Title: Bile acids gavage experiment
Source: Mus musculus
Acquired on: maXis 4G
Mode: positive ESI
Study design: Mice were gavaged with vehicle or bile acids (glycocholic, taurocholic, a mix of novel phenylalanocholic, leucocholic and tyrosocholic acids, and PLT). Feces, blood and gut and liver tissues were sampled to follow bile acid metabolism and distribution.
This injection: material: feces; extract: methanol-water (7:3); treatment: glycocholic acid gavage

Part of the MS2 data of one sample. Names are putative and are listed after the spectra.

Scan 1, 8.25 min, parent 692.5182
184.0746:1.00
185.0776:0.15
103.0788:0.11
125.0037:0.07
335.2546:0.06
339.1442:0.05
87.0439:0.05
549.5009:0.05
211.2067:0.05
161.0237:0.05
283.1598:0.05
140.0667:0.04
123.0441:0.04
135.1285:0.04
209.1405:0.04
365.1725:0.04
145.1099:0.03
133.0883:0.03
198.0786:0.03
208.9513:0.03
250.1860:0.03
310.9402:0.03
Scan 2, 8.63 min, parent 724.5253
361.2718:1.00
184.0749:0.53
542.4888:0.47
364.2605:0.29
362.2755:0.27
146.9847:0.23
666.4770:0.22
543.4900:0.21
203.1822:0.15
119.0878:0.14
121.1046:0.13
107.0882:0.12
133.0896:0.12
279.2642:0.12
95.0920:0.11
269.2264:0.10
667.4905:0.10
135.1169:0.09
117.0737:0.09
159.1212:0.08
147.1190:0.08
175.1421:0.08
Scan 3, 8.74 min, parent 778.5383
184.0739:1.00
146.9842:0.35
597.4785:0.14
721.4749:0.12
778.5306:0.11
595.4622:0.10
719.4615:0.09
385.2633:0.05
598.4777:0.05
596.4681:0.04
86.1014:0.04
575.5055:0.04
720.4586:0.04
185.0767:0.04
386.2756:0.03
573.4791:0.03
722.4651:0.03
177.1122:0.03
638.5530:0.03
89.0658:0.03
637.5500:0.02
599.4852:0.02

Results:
1 (692.5182): Level 3: PC 29:0 | C37H74NO8P | [M+H]+.
Annotated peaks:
  m/z 87.0439 C4H7O2+
  m/z 161.0237 C9H5O3+
  m/z 211.2067 C14H27O+
  m/z 549.5009 C32H70O4P+ (loss of C5H5NO4)
2 (724.5253): Ion formula C41H75NO7P+; adduct and structure open. Class: Glycerophospholipids.
Annotated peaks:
  m/z 133.0896 C9H11N+•
  m/z 135.1169 C10H15+
  m/z 146.9847 C4H4O4P+
  m/z 269.2264 C20H29+
  m/z 361.2718 C23H37O3+
  m/z 364.2605 C18H39NO4P+
  m/z 667.4905 C38H70NO6P+•
3 (778.5383): [M+H]+ of PC 36:6, C44H76NO8P.
Annotated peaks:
  m/z 146.9842 C4H4O4P+
  m/z 184.0739 C5H15NO4P+
  m/z 575.5055 C37H67O4+
  m/z 719.4615 C41H68O8P+ (loss of C3H9N)
  m/z 778.5306 precursor
